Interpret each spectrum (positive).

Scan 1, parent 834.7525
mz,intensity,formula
95.0853,32,C7H11+
97.1010,14,C7H13+
109.1010,24,C8H13+
111.1166,8,C8H15+
121.1011,15,C9H13+
123.1168,18,C9H15+
135.1168,15,C10H15+
137.1325,11,C10H17+
149.1322,8,C11H17+
225.2215,11,C15H29O+
237.2216,11,C16H29O+
239.2370,9,C16H31O+
265.2525,10,C18H33O+
535.4720,81,C34H63O4+
537.4875,77,C34H65O4+
547.4720,14,C35H63O4+
549.4877,53,C35H65O4+
561.4883,100,C36H65O4+
563.5038,71,C36H67O4+
575.5037,93,C37H67O4+
577.5191,9,C37H69O4+
589.5197,28,C38H69O4+
ID: Lipid: TG 49:2 (C52H96O6, [M+NH4]+). Eluted at 1642 s.

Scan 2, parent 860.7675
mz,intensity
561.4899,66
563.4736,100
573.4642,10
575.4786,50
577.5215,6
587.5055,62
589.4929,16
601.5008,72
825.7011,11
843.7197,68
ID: triacylglycerol; TG 51:3; C54H98O6; [M+NH4]+. Sum composition; the individual chains are not resolved. Eluted at 1643 s.

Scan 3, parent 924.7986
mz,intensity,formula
91.0539,27,C7H7+
93.0695,23,C7H9+
95.0852,57,C7H11+
105.0697,26,C8H9+
107.0853,23,C8H11+
109.1010,38,C8H13+
119.0854,31,C9H11+
121.1010,40,C9H13+
131.0854,32,C10H11+
133.1011,28,C10H13+
135.1167,36,C10H15+
145.1011,22,C11H13+
203.1792,22,C15H23+
265.2523,40,C18H33O+
339.2891,57,C21H39O3+
575.5031,34,C37H67O4+
577.5186,89,C37H69O4+
601.5196,24,C39H69O4+
603.5340,75,C39H71O4+
625.5184,100,C41H69O4+
627.5335,29,C41H71O4+
651.5339,86,C43H71O4+
ID: Level 3: TG 56:6 | C59H102O6 | [M+NH4]+. Only the total of carbons and double bonds is known. Eluted at 1647 s.

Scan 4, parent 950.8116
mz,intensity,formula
91.0539,24,C7H7+
93.0695,25,C7H9+
95.0852,55,C7H11+
105.0697,21,C8H9+
107.0854,21,C8H11+
109.1010,35,C8H13+
119.0854,24,C9H11+
121.1010,37,C9H13+
123.1167,19,C9H15+
131.0855,24,C10H11+
133.1012,25,C10H13+
135.1168,29,C10H15+
145.1011,18,C11H13+
203.1794,18,C15H23+
265.2524,27,C18H33O+
315.2680,17,C22H35O+
339.2895,20,C21H39O3+
575.5038,19,C37H67O4+
601.5192,87,C39H69O4+
603.5341,35,C39H71O4+
651.5340,100,C43H71O4+
653.5500,66,C43H73O4+
ID: Level 3: TG 58:7 | C61H104O6 | [M+NH4]+. Eluted at 1646 s.

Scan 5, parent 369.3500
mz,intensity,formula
95.0853,7,C7H11+
109.1010,10,C8H13+
121.1011,4,C9H13+
123.1168,6,C9H15+
133.1013,4,C10H13+
135.1169,15,C10H15+
147.1168,22,C11H15+
149.1325,8,C11H17+
161.1325,19,C12H17+
163.1481,4,C12H19+
175.1480,9,C13H19+ loss of C14H26
189.1639,7,C14H21+ loss of C13H24
203.1795,6,C15H23+ loss of C12H22
215.1793,8,C16H23+ loss of C11H22
229.1951,4,C17H25+ loss of C10H20
233.2265,6,C17H29+ loss of C10H16
243.2107,8,C18H27+ loss of C9H18
257.2263,6,C19H29+ loss of C8H16
259.2420,8,C19H31+ loss of C8H14
273.2577,5,C20H33+ loss of C7H12
287.2731,5,C21H35+ loss of C6H10
369.3516,100,C27H45+ (precursor)
ID: Composition C27H45+; not identified further. Likely class: Steroids and steroid derivatives. Estimated probability 1.00. Eluted at 1650 s.

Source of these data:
MS platform: LTQ Velos ETD
This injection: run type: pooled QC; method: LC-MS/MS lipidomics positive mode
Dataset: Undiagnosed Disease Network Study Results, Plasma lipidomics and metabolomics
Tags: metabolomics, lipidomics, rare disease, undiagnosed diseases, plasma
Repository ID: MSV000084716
